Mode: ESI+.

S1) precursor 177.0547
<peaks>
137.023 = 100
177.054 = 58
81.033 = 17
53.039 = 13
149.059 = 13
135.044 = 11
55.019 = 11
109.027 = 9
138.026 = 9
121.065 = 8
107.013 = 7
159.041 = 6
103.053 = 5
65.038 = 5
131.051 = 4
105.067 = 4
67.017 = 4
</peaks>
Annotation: The ion is C10H9O3+. (p = 1.00). Retention time: 187 s.
Fragment ions: 53.039: C4H5+ | 55.019: C3H3O+ | 65.038: C5H5+ | 67.017: C4H3O+ | 81.033: C5H5O+ | 103.053: C8H7+ | 109.027: C6H5O2+ | 121.065: C8H9O+ | 135.044: C8H7O2+ | 137.023: C7H5O3+ | 149.059: C9H9O2+ | 177.054: C10H9O3+ (precursor)

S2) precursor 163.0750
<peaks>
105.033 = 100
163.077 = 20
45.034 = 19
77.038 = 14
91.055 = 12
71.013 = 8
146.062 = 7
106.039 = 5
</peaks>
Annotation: The ion is C10H11O2+. (p = 1.00). Retention time: 200 s.
Fragment ions: 45.034: C2H5O+ | 71.013: C3H3O2+ | 77.038: C6H5+ | 91.055: C7H7+ | 105.033: C7H5O+ | 163.077: C10H11O2+ (precursor)

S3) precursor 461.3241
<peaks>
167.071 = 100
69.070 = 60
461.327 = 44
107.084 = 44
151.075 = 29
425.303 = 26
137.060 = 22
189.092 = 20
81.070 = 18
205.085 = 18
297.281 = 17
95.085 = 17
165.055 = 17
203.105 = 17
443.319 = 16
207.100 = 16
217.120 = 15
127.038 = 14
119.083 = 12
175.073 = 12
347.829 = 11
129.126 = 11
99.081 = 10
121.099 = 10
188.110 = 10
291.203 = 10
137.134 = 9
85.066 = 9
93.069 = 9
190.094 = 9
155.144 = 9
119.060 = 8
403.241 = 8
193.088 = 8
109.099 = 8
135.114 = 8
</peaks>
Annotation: The ion is C28H45O5+. (p = 0.97). Retention time: 352 s.
Fragment ions: 69.070: C5H9+ | 81.070: C6H9+ | 85.066: C5H9O+ | 93.069: C7H9+ | 95.085: C7H11+ | 99.081: C6H11O+ | 107.084: C8H11+ | 127.038: C6H7O3+ | 129.126: C8H17O+ | 137.060: C8H9O2+ | 151.075: C9H11O2+ | 165.055: C9H9O3+ | 167.071: C9H11O3+ | 205.085: C12H13O3+ | 207.100: C12H15O3+ | 425.303: C28H41O3+ | 461.327: C28H45O5+ (precursor)

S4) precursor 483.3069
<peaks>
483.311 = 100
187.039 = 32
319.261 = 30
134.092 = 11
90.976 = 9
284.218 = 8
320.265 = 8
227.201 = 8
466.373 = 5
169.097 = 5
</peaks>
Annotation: The ion is C28H44NaO5+. Another ion of the same compound would help confirm this. (p = 0.94). Retention time: 355 s.
Fragment ions: 187.039: C11H7O3+ | 227.201: C14H27O2+ | 483.311: C28H44NaO5+ (precursor)

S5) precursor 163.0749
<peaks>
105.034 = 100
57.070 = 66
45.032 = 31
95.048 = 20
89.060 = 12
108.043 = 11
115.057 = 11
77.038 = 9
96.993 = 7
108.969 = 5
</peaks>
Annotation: The ion is C10H11O2+. (p = 1.00). Retention time: 540 s.
Fragment ions: 45.032: C2H5O+ | 77.038: C6H5+ | 95.048: C6H7O+ | 105.034: C7H5O+

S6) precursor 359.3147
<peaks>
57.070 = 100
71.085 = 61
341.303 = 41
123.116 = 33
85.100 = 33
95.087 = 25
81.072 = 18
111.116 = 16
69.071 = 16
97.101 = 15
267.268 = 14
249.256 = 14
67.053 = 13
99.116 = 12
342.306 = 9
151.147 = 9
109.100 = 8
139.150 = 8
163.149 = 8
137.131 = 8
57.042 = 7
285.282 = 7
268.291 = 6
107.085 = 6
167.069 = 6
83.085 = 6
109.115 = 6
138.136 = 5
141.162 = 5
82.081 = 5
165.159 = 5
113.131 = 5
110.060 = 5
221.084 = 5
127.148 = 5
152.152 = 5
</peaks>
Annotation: Ion C21H43O4+, likely [M+H]+ of C21H42O4; structure open. (p = 0.95). Retention time: 816 s.
Fragment ions: 57.070: C4H9+ | 67.053: C5H7+ | 69.071: C5H9+ | 71.085: C5H11+ | 83.085: C6H11+ | 85.100: C6H13+ | 97.101: C7H13+ | 99.116: C7H15+ | 107.085: C8H11+ | 109.100: C8H13+ | 111.116: C8H15+ | 123.116: C9H15+ | 127.148: C9H19+ | 151.147: C11H19+ | 163.149: C12H19+ | 249.256: C18H33+ | 267.268: C18H35O+ | 341.303: C21H41O3+

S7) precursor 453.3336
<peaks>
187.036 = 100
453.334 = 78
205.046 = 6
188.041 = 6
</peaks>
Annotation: The ion is C28H46NaO3+. Another ion of the same compound would help confirm this. (p = 0.94). Retention time: 925 s.
Fragment ions: 187.036: C9H8NaO3+ | 453.334: C28H46NaO3+ (precursor)

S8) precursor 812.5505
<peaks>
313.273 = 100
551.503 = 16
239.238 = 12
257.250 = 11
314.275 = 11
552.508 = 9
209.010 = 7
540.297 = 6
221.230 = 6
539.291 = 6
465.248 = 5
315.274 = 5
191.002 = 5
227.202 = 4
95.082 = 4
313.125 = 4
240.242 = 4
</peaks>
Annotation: sulfoquinovosyldiacylglycerol; SQDG 16:0_16:0; C41H78O12S; [M+NH4]+. Retention time: 928 s.
Fragment ions: 209.010: C6H9O6S+ | 227.202: C14H27O2+ | 313.125: C19H21O2S+ | 313.273: C19H37O3+ | 465.248: C22H41O8S+ | 551.503: C35H67O4+

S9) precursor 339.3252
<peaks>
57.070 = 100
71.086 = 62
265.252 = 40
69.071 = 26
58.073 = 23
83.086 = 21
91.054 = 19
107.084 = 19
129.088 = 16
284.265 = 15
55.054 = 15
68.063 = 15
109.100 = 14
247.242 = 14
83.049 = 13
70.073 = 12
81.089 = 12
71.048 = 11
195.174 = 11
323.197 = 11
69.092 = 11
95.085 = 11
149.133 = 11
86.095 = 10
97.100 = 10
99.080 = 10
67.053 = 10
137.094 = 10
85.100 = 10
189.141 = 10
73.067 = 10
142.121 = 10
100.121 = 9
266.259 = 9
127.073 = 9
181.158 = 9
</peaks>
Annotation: Formula only (level 4): C22H42O2, [M+H]+. Retention time: 992 s.
Fragment ions: 55.054: C4H7+ | 57.070: C4H9+ | 67.053: C5H7+ | 69.071: C5H9+ | 71.086: C5H11+ | 83.049: C5H7O+ | 83.086: C6H11+ | 91.054: C7H7+ | 95.085: C7H11+ | 97.100: C7H13+ | 99.080: C6H11O+ | 107.084: C8H11+ | 109.100: C8H13+ | 149.133: C11H17+ | 181.158: C12H21O+ | 195.174: C13H23O+ | 265.252: C18H33O+

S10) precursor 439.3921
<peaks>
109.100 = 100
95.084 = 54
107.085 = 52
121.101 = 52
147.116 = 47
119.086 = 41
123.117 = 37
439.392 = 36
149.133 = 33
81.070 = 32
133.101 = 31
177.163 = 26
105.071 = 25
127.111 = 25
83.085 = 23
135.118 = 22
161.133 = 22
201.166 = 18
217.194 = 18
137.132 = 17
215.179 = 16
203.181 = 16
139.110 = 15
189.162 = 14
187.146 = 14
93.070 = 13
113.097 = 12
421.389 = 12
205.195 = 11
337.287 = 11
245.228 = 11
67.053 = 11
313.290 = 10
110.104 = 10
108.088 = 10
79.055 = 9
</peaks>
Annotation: Ion formula probably C31H51O+. (p = 0.82). Retention time: 1012 s.
Fragment ions: 67.053: C5H7+ | 79.055: C6H7+ | 81.070: C6H9+ | 83.085: C6H11+ | 93.070: C7H9+ | 95.084: C7H11+ | 107.085: C8H11+ | 109.100: C8H13+ | 119.086: C9H11+ | 121.101: C9H13+ | 123.117: C9H15+ | 127.111: C8H15O+ | 133.101: C10H13+ | 137.132: C10H17+ | 147.116: C11H15+ | 149.133: C11H17+ | 161.133: C12H17+ | 177.163: C13H21+ | 189.162: C14H21+ | 205.195: C15H25+ | 215.179: C16H23+ | 217.194: C16H25+ | 313.290: C23H37+ | 337.287: C25H37+ | 439.392: C31H51O+ (precursor)

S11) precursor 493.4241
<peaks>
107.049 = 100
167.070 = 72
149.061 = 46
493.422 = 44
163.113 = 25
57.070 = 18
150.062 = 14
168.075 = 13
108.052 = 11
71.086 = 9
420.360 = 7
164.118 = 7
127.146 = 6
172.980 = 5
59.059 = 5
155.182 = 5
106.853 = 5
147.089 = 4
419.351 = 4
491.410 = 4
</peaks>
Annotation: The ion is C31H57O4+. Another ion of the same compound would help confirm this. (p = 0.97). Retention time: 1019 s.
Fragment ions: 57.070: C4H9+ | 71.086: C5H11+ | 107.049: C7H7O+ | 167.070: C9H11O3+ | 419.351: C27H47O3+ | 493.422: C31H57O4+ (precursor)

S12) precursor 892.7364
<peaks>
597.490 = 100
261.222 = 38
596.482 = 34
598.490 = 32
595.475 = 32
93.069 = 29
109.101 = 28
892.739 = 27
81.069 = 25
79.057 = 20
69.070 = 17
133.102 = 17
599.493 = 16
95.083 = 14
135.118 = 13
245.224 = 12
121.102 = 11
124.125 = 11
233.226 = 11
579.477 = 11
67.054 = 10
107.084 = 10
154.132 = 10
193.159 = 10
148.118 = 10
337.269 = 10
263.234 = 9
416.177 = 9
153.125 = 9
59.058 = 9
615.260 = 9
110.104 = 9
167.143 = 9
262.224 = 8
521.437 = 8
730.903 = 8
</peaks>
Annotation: triacylglycerol; TG 54:8; C57H94O6; [M+NH4]+. Sum composition; the individual chains are not resolved. Retention time: 1220 s.
Fragment ions: 67.054: C5H7+ | 69.070: C5H9+ | 81.069: C6H9+ | 93.069: C7H9+ | 107.084: C8H11+ | 109.101: C8H13+ | 167.143: C11H19O+ | 193.159: C13H21O+ | 233.226: C17H29+ | 245.224: C18H29+ | 261.222: C18H29O+ | 521.437: C36H57O2+ | 579.477: C39H63O3+ | 595.475: C39H63O4+ | 596.482: C39H64O4+• | 597.490: C39H65O4+ | 892.739: C57H98NO6+ (precursor)

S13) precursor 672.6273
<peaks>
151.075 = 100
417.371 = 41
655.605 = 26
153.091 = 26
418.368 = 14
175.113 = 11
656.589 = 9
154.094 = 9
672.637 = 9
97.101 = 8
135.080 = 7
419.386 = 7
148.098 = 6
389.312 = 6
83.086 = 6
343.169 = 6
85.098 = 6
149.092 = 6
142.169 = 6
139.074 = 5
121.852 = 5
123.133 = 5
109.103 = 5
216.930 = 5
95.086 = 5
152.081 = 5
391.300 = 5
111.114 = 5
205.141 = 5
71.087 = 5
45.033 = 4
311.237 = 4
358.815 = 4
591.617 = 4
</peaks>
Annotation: Ion formula probably C44H82NO3+. (p = 0.80). Retention time: 1277 s.
Structure candidates for C44H78O3 [M+NH4]+, most likely first: CCCCCCCCCCCCCCCC(=O)Oc1cc2c(c(C)c1C)OC(C)C(CCCC(C)CCCC(C)CCCC(C)C)C2 (0.14) | CCCCCCCCCCCCCCCC(=O)Oc1cc2c(c(C)c1C)OC(C)(CCCC(C)CCCC(C)CCCC(C)C)CC2 (0.13) | docosa-2,4-dienoyl docosa-2,4-dienoate, CCCCCCCCCCCCCCCCCC=CC=CC(=O)OC(=O)C=CC=CCCCCCCCCCCCCCCCCC (0.03) | other (0.70)
Fragment ions: 45.033: C2H5O+ | 83.086: C6H11+ | 95.086: C7H11+ | 97.101: C7H13+ | 135.080: C9H11O+ | 139.074: C8H11O2+ | 151.075: C9H11O2+ | 153.091: C9H13O2+ | 311.237: C22H31O+ | 417.371: C28H49O2+ | 418.368: C27H48NO2+ | 419.386: C28H51O2+ | 655.605: C44H79O3+

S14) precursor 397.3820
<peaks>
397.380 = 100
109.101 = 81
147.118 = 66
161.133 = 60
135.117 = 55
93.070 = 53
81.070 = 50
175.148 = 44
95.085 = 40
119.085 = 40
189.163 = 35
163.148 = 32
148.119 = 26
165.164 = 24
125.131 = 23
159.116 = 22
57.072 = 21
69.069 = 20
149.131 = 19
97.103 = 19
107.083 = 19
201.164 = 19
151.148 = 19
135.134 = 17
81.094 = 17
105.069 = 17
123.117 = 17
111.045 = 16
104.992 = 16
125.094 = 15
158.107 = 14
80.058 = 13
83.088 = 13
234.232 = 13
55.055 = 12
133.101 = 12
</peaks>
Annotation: The ion is C29H49+. (p = 0.99). Retention time: 1321 s.
Structure candidates for C29H52O2 [M+H-2H2O]+, most likely first: CCC(CCC(C)C1CCC2C3CCC4CC(O)CCC4(C)C3CC(O)C12C)C(C)C (0.06) | Stigmastane-3,6-diol, CCC(CCC(C)C1CCC2C3CC(O)C4CC(O)CCC4(C)C3CCC12C)C(C)C (0.05) | other (0.89)
Fragment ions: 55.055: C4H7+ | 81.070: C6H9+ | 93.070: C7H9+ | 95.085: C7H11+ | 105.069: C8H9+ | 109.101: C8H13+ | 119.085: C9H11+ | 123.117: C9H15+ | 125.131: C9H17+ | 133.101: C10H13+ | 135.117: C10H15+ | 149.131: C11H17+ | 151.148: C11H19+ | 159.116: C12H15+ | 161.133: C12H17+ | 163.148: C12H19+ | 165.164: C12H21+ | 175.148: C13H19+ | 189.163: C14H21+ | 201.164: C15H21+ | 397.380: C29H49+ (precursor)

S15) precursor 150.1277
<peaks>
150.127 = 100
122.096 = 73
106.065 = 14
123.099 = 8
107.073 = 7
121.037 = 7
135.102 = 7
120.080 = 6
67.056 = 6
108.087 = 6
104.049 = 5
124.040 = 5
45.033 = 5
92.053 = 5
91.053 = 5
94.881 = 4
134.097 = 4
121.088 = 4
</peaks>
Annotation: The ion is C10H16N+. (p = 0.99). Retention time: 1656 s.
Fragment ions: 91.053: C7H7+ | 106.065: C7H8N+ | 120.080: C8H10N+ | 122.096: C8H12N+ | 134.097: C9H12N+ | 150.127: C10H16N+ (precursor)

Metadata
Sample origin: Nepenthes x ventrata
Mass spectrometer: Bruker Daltonics maXis series
Sample metadata: time: 72 h; treatment: fed Drosophila melanogaster; method: diluted 1:10 injection, positive mode; extract: non-polar (MTBE); material: leaf blade
Project: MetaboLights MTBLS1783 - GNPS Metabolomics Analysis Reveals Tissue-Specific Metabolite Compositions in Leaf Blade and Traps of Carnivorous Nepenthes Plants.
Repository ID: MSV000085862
